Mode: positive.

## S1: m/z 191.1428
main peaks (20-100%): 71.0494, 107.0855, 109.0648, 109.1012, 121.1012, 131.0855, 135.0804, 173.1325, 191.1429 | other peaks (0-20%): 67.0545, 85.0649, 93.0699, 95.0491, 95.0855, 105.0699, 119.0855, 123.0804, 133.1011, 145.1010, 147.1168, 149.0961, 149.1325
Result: Composition C13H19O+; not identified further. Retention time: 164 s.
Annotated peaks: 67.0545 C5H7+; 71.0494 C4H7O+; 85.0649 C5H9O+; 93.0699 C7H9+; 95.0491 C6H7O+; 95.0855 C7H11+; 105.0699 C8H9+; 107.0855 C8H11+; 109.0648 C7H9O+; 109.1012 C8H13+; 119.0855 C9H11+; 121.1012 C9H13+; 123.0804 C8H11O+; 131.0855 C10H11+; 133.1011 C10H13+; 135.0804 C9H11O+; 145.1010 C11H13+; 147.1168 C11H15+; 149.0961 C10H13O+; 149.1325 C11H17+; 173.1325 C13H17+; 191.1429 precursor

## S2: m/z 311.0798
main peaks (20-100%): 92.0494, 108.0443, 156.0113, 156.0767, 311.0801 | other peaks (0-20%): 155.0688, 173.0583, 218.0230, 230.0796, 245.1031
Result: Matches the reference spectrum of Sulfadimethoxine. Formula C12H14N4O4S, ion [M+H]+, structure COc1cc(NS(=O)(=O)c2ccc(N)cc2)nc(OC)n1. The isomer Sulfadoxine (COc1ncnc(NS(=O)(=O)c2ccc(N)cc2)c1OC) fits about as well. Compound class: Benzenoids > Benzene and substituted derivatives. Retention time: 156 s.
Annotated peaks: 92.0494 C6H6N+; 108.0443 C6H6NO+; 156.0113 C6H6NO2S+; 156.0767 C6H10N3O2+; 218.0230 C6H8N3O4S+; 245.1031 C12H13N4O2+; 311.0801 precursor

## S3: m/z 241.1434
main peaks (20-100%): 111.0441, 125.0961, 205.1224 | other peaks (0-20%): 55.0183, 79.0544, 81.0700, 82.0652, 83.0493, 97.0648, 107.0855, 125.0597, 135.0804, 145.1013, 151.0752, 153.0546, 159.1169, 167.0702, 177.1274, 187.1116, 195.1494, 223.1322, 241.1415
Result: Likely formula C13H20O4 ([M+H]+, ion C13H21O4+). Retention time: 127 s.
Annotated peaks: 55.0183 C3H3O+; 79.0544 C6H7+; 81.0700 C6H9+; 83.0493 C5H7O+; 97.0648 C6H9O+; 107.0855 C8H11+; 111.0441 C6H7O2+; 125.0597 C7H9O2+; 125.0961 C8H13O+; 135.0804 C9H11O+; 145.1013 C11H13+; 151.0752 C9H11O2+; 153.0546 C8H9O3+; 159.1169 C12H15+; 167.0702 C9H11O3+; 177.1274 C12H17O+; 187.1116 C13H15O+; 205.1224 C13H17O2+; 223.1322 C13H19O3+; 241.1415 precursor

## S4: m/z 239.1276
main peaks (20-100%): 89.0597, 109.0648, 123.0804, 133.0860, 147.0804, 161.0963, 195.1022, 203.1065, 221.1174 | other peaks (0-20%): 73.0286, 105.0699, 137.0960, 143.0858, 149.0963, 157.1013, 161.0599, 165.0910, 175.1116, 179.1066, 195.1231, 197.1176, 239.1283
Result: Likely formula C13H18O4 ([M+H]+, ion C13H19O4+). Retention time: 160 s.
Annotated peaks: 73.0286 C3H5O2+; 89.0597 C4H9O2+; 105.0699 C8H9+; 109.0648 C7H9O+; 123.0804 C8H11O+; 133.0860 C6H13O3+; 137.0960 C9H13O+; 143.0858 C11H11+; 147.0804 C10H11O+; 149.0963 C10H13O+; 157.1013 C12H13+; 161.0599 C10H9O2+; 161.0963 C11H13O+; 165.0910 C10H13O2+; 175.1116 C12H15O+; 179.1066 C11H15O2+; 195.1022 C11H15O3+; 197.1176 C11H17O3+; 203.1065 C13H15O2+; 221.1174 C13H17O3+; 239.1283 precursor

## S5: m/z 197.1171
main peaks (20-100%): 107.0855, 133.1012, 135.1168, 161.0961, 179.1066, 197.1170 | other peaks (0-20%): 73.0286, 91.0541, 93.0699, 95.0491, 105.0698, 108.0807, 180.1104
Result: C11H16O3, seen as [M+H]+. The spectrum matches Loliolide, CC1(C)CC(O)CC2(C)OC(=O)C=C12 (MSI level 2). (Organoheterocyclic compounds > Benzofurans). Retention time: 124 s.
Annotated peaks: 91.0541 C7H7+; 93.0699 C7H9+; 95.0491 C6H7O+; 105.0698 C8H9+; 107.0855 C8H11+; 133.1012 C10H13+; 135.1168 C10H15+; 161.0961 C11H13O+; 179.1066 C11H15O2+; 197.1170 precursor

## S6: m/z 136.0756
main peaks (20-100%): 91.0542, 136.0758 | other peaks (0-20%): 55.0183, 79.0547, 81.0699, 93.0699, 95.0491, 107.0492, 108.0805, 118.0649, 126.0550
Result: Composition C8H10NO+; not identified further. Retention time: 146 s.
Annotated peaks: 55.0183 C3H3O+; 79.0547 C6H7+; 81.0699 C6H9+; 91.0542 C7H7+; 93.0699 C7H9+; 95.0491 C6H7O+; 107.0492 C7H7O+; 108.0805 C7H10N+; 118.0649 C8H8N+; 136.0758 precursor

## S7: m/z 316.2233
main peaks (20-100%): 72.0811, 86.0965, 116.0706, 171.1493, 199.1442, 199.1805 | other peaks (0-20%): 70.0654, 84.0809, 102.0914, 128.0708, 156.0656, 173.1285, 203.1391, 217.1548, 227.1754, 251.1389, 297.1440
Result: Likely formula C15H29N3O4 ([M+H]+, ion C15H30N3O4+). Retention time: 88 s.
Annotated peaks: 70.0654 C4H8N+; 72.0811 C4H10N+; 84.0809 C5H10N+; 86.0965 C5H12N+; 102.0914 C5H12NO+; 116.0706 C5H10NO2+; 128.0708 C6H10NO2+; 156.0656 C7H10NO3+; 171.1493 C9H19N2O+; 173.1285 C8H17N2O2+; 199.1442 C10H19N2O2+; 199.1805 C11H23N2O+; 203.1391 C9H19N2O3+; 217.1548 C10H21N2O3+; 227.1754 C12H23N2O2+

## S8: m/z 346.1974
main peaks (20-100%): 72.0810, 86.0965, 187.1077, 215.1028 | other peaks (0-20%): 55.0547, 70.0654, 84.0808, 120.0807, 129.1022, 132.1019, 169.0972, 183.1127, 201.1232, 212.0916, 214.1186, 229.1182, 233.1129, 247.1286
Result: Likely formula C15H27N3O6 ([M+H]+, ion C15H28N3O6+). Class: Polypeptides. Retention time: 101 s.
Annotated peaks: 55.0547 C4H7+; 70.0654 C4H8N+; 72.0810 C4H10N+; 84.0808 C5H10N+; 86.0965 C5H12N+; 120.0807 C8H10N+; 129.1022 C6H13N2O+; 132.1019 C6H14NO2+; 169.0972 C8H13N2O2+; 183.1127 C9H15N2O2+; 187.1077 C8H15N2O3+; 201.1232 C9H17N2O3+; 212.0916 C10H14NO4+; 214.1186 C9H16N3O3+; 215.1028 C9H15N2O4+; 229.1182 C10H17N2O4+; 233.1129 C9H17N2O5+; 247.1286 C10H19N2O5+
Candidates for C15H27N3O6 [M+H]+, with the chance of each: Val-Asp-Ile, CCC(C)C(NC(=O)C(CC(=O)O)NC(=O)C(N)C(C)C)C(=O)O, p=9%; Val-Asp-Leu, CC(C)CC(NC(=O)C(CC(=O)O)NC(=O)C(N)C(C)C)C(=O)O, p=7%; something else, p=84%

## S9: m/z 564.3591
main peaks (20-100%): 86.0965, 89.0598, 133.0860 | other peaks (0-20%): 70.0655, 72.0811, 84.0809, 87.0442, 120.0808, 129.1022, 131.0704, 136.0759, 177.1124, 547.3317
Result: Composition C24H54NO13+; not identified further. Class: Organooxygen compounds. Retention time: 126 s.
Annotated peaks: 87.0442 C4H7O2+; 89.0598 C4H9O2+; 131.0704 C6H11O3+; 133.0860 C6H13O3+; 177.1124 C8H17O4+; 547.3317 C24H51O13+

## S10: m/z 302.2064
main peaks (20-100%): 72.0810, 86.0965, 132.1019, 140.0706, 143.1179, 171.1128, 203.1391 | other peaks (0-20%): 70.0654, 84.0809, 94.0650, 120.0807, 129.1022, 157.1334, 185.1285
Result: Likely formula C14H27N3O4 ([M+H]+, ion C14H28N3O4+). Retention time: 103 s.
Annotated peaks: 70.0654 C4H8N+; 72.0810 C4H10N+; 84.0809 C5H10N+; 86.0965 C5H12N+; 94.0650 C6H8N+; 120.0807 C8H10N+; 129.1022 C6H13N2O+; 132.1019 C6H14NO2+; 140.0706 C7H10NO2+; 143.1179 C7H15N2O+; 157.1334 C8H17N2O+; 171.1128 C8H15N2O2+; 185.1285 C9H17N2O2+; 203.1391 C9H19N2O3+
Candidates for C14H27N3O4 [M+H]+, with the chance of each: Ala-Ile-Val, CCC(C)C(NC(=O)C(C)N)C(=O)NC(C(=O)O)C(C)C, p=8%; Ala-Val-Ile, CCC(C)C(NC(=O)C(NC(=O)C(C)N)C(C)C)C(=O)O, p=7%; something else, p=85%

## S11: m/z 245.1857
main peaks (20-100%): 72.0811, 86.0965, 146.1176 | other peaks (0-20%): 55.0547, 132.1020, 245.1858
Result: Likely formula C12H24N2O3 ([M+H]+, ion C12H25N2O3+). Class: Carboxylic acids and derivatives. Retention time: 119 s.
Annotated peaks: 55.0547 C4H7+; 72.0811 C4H10N+; 86.0965 C5H12N+; 132.1020 C6H14NO2+; 146.1176 C7H16NO2+; 245.1858 precursor

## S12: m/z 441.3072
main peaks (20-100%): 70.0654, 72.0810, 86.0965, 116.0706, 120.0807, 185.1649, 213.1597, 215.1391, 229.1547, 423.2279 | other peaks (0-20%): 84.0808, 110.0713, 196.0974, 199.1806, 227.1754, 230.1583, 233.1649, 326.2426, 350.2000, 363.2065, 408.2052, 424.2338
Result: Likely formula C22H40N4O5 ([M+H]+, ion C22H41N4O5+). Class: Polypeptides. Retention time: 129 s.
Annotated peaks: 70.0654 C4H8N+; 72.0810 C4H10N+; 84.0808 C5H10N+; 86.0965 C5H12N+; 110.0713 C5H8N3+; 116.0706 C5H10NO2+; 120.0807 C8H10N+; 185.1649 C10H21N2O+; 196.0974 C10H14NO3+; 199.1806 C11H23N2O+; 213.1597 C11H21N2O2+; 215.1391 C10H19N2O3+; 227.1754 C12H23N2O2+; 229.1547 C11H21N2O3+; 233.1649 C14H21N2O+; 326.2426 C17H32N3O3+

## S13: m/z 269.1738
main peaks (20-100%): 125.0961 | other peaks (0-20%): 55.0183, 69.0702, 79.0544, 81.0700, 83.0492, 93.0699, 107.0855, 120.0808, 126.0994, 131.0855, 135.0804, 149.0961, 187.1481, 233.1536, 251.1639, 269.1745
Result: Composition C15H25O4+; not identified further. Retention time: 149 s.
Annotated peaks: 55.0183 C3H3O+; 69.0702 C5H9+; 79.0544 C6H7+; 81.0700 C6H9+; 83.0492 C5H7O+; 93.0699 C7H9+; 107.0855 C8H11+; 125.0961 C8H13O+; 131.0855 C10H11+; 135.0804 C9H11O+; 149.0961 C10H13O+; 187.1481 C14H19+; 233.1536 C15H21O2+; 251.1639 C15H23O3+; 269.1745 precursor

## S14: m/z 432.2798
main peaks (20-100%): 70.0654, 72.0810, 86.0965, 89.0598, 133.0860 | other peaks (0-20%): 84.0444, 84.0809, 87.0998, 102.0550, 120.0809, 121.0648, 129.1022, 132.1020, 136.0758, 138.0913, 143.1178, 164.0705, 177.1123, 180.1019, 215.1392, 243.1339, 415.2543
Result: Composition C18H42NO10+; not identified further. Class: Organooxygen compounds. Retention time: 114 s.
Annotated peaks: 89.0598 C4H9O2+; 121.0648 C8H9O+; 133.0860 C6H13O3+; 164.0705 C9H10NO2+; 177.1123 C8H17O4+; 180.1019 C10H14NO2+; 415.2543 C18H39O10+

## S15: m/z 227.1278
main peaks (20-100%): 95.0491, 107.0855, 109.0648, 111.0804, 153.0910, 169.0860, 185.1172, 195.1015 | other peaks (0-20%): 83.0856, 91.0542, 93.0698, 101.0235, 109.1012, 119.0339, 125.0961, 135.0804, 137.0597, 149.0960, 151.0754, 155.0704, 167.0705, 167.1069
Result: Composition C12H19O4+; not identified further. Class: Keto acids and derivatives. Retention time: 145 s.
Annotated peaks: 83.0856 C6H11+; 91.0542 C7H7+; 93.0698 C7H9+; 95.0491 C6H7O+; 101.0235 C4H5O3+; 107.0855 C8H11+; 109.0648 C7H9O+; 109.1012 C8H13+; 111.0804 C7H11O+; 119.0339 C4H7O4+; 125.0961 C8H13O+; 135.0804 C9H11O+; 137.0597 C8H9O2+; 149.0960 C10H13O+; 151.0754 C9H11O2+; 153.0910 C9H13O2+; 155.0704 C8H11O3+; 167.0705 C9H11O3+; 167.1069 C10H15O2+; 169.0860 C9H13O3+; 185.1172 C10H17O3+; 195.1015 C11H15O3+

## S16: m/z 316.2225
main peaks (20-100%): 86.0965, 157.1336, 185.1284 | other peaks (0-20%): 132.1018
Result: Likely formula C15H29N3O4 ([M+H]+, ion C15H30N3O4+). Retention time: 117 s.
Annotated peaks: 86.0965 C5H12N+; 132.1018 C6H14NO2+; 157.1336 C8H17N2O+; 185.1284 C9H17N2O2+
Candidates for C15H29N3O4 [M+H]+, with the chance of each: Ala-Ile-Ile, CCC(C)C(NC(=O)C(NC(=O)C(C)N)C(C)CC)C(=O)O, p=8%; Ala-Ile-Leu, CCC(C)C(NC(=O)C(C)N)C(=O)NC(CC(C)C)C(=O)O, p=6%; Ala-Leu-Ile, CCC(C)C(NC(=O)C(CC(C)C)NC(=O)C(C)N)C(=O)O, p=5%; Ala-Leu-Leu, CC(C)CC(NC(=O)C(CC(C)C)NC(=O)C(C)N)C(=O)O, p=3%; something else, p=78%

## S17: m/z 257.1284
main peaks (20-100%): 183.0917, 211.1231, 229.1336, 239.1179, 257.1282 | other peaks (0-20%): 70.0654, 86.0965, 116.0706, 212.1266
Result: Composition C15H17N2O2+; not identified further. Retention time: 123 s.
Annotated peaks: 70.0654 C4H8N+; 86.0965 C5H12N+; 116.0706 C5H10NO2+; 183.0917 C12H11N2+; 211.1231 C14H15N2+; 229.1336 C14H17N2O+; 239.1179 C15H15N2O+; 257.1282 precursor

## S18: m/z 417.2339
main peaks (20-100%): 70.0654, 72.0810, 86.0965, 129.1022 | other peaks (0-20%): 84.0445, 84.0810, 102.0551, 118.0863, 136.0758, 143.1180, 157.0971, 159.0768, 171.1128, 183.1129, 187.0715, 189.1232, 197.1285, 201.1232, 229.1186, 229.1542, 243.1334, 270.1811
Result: Likely formula C18H32N4O7 ([M+H]+, ion C18H33N4O7+). Class: Polypeptides. Retention time: 92 s.
Annotated peaks: 70.0654 C4H8N+; 72.0810 C4H10N+; 84.0445 C4H6NO+; 84.0810 C5H10N+; 86.0965 C5H12N+; 102.0551 C4H8NO2+; 118.0863 C5H12NO2+; 129.1022 C6H13N2O+; 136.0758 C8H10NO+; 143.1180 C7H15N2O+; 157.0971 C7H13N2O2+; 159.0768 C6H11N2O3+; 171.1128 C8H15N2O2+; 183.1129 C9H15N2O2+; 187.0715 C7H11N2O4+; 189.1232 C8H17N2O3+; 197.1285 C10H17N2O2+; 201.1232 C9H17N2O3+; 229.1186 C10H17N2O4+; 229.1542 C11H21N2O3+; 243.1334 C11H19N2O4+; 270.1811 C13H24N3O3+

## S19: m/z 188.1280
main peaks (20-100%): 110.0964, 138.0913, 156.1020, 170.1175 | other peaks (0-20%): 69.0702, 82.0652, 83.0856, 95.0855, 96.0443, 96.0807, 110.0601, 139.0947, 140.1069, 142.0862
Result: Likely formula C9H17NO3 ([M+H]+, ion C9H18NO3+). Retention time: 116 s.
Annotated peaks: 69.0702 C5H9+; 82.0652 C5H8N+; 83.0856 C6H11+; 95.0855 C7H11+; 96.0443 C5H6NO+; 96.0807 C6H10N+; 110.0601 C6H8NO+; 110.0964 C7H12N+; 138.0913 C8H12NO+; 140.1069 C8H14NO+; 142.0862 C7H12NO2+; 156.1020 C8H14NO2+; 170.1175 C9H16NO2+

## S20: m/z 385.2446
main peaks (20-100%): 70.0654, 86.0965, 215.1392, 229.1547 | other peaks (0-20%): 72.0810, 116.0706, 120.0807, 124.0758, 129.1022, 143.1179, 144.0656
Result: Likely formula C18H32N4O5 ([M+H]+, ion C18H33N4O5+). Class: Polypeptides. Retention time: 112 s.
Annotated peaks: 70.0654 C4H8N+; 72.0810 C4H10N+; 86.0965 C5H12N+; 116.0706 C5H10NO2+; 120.0807 C8H10N+; 124.0758 C7H10NO+; 129.1022 C6H13N2O+; 143.1179 C7H15N2O+; 144.0656 C6H10NO3+; 215.1392 C10H19N2O3+; 229.1547 C11H21N2O3+
Candidates for C18H32N4O5 [M+H]+, with the chance of each: CC(C)CC(NC(=O)C1CCCN1C(=O)CNC(=O)C(N)C(C)C)C(=O)O (in silico), p=4%; CCC(C)C(NC(=O)C1CCCN1C(=O)CNC(=O)C(N)C(C)C)C(=O)O (in silico), p=4%; CCC(C)C(NC(=O)C1CCCN1C(=O)C(NC(=O)CN)C(C)C)C(=O)O (in silico), p=3%; something else, p=89%

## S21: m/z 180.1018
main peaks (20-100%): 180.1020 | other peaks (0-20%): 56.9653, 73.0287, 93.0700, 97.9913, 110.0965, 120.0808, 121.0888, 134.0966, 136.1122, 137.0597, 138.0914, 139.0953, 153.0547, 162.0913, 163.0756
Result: Composition C10H14NO2+; not identified further. Retention time: 137 s.
Annotated peaks: 73.0287 C3H5O2+; 93.0700 C7H9+; 110.0965 C7H12N+; 120.0808 C8H10N+; 121.0888 C8H11N+•; 134.0966 C9H12N+; 136.1122 C9H14N+; 137.0597 C8H9O2+; 138.0914 C8H12NO+; 162.0913 C10H12NO+; 163.0756 C10H11O2+; 180.1020 precursor

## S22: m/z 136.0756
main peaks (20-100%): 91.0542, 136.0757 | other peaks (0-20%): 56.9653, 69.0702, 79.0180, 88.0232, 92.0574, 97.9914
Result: Composition C8H10NO+; not identified further. Possibly formed in the source. Retention time: 98 s.
Annotated peaks: 69.0702 C5H9+; 79.0180 C5H3O+; 91.0542 C7H7+; 136.0757 precursor

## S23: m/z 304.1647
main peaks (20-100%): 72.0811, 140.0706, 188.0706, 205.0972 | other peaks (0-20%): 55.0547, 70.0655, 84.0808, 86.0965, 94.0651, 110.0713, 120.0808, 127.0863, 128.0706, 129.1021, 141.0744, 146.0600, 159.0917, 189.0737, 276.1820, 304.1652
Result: [M+H]+ of C16H21N3O3. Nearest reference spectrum Val-trp, CC(C)C(N)C(=O)NC(Cc1c[nH]c2ccccc12)C(=O)O; the fit is partial, so an isomer is as likely. Compound class: Organic acids and derivatives / Carboxylic acids and derivatives. Retention time: 107 s.
Annotated peaks: 55.0547 C4H7+; 70.0655 C4H8N+; 72.0811 C4H10N+; 84.0808 C5H10N+; 86.0965 C5H12N+; 110.0713 C5H8N3+; 120.0808 C8H10N+; 127.0863 C6H11N2O+; 129.1021 C6H13N2O+; 146.0600 C9H8NO+; 159.0917 C10H11N2+; 188.0706 C11H10NO2+; 205.0972 C11H13N2O2+; 304.1652 precursor

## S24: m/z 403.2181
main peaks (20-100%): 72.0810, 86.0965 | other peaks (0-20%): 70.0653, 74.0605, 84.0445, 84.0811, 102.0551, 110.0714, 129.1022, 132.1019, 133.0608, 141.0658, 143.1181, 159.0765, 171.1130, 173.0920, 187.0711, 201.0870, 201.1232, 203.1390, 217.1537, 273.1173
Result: Likely formula C17H30N4O7 ([M+H]+, ion C17H31N4O7+). Class: Polypeptides. Retention time: 73 s.
Annotated peaks: 70.0653 C4H8N+; 72.0810 C4H10N+; 74.0605 C3H8NO+; 84.0445 C4H6NO+; 84.0811 C5H10N+; 86.0965 C5H12N+; 102.0551 C4H8NO2+; 110.0714 C5H8N3+; 129.1022 C6H13N2O+; 132.1019 C6H14NO2+; 133.0608 C4H9N2O3+; 141.0658 C6H9N2O2+; 143.1181 C7H15N2O+; 159.0765 C6H11N2O3+; 171.1130 C8H15N2O2+; 173.0920 C7H13N2O3+; 187.0711 C7H11N2O4+; 201.0870 C8H13N2O4+; 201.1232 C9H17N2O3+; 203.1390 C9H19N2O3+; 217.1537 C10H21N2O3+

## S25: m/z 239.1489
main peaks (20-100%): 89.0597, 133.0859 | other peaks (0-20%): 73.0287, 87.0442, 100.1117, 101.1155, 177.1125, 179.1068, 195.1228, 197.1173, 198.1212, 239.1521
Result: Composition C10H23O6+; not identified further. Class: Organooxygen compounds. Possibly formed in the source. Retention time: 131 s.
Annotated peaks: 73.0287 C3H5O2+; 87.0442 C4H7O2+; 89.0597 C4H9O2+; 133.0859 C6H13O3+; 177.1125 C8H17O4+; 195.1228 C8H19O5+

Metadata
Source given for the study: environmental samples
Mass spectrometer: Q Exactive
Preparation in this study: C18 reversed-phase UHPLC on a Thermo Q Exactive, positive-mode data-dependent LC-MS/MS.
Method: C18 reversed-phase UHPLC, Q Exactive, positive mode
Data set: EMP 500 Metabolomics
Tags: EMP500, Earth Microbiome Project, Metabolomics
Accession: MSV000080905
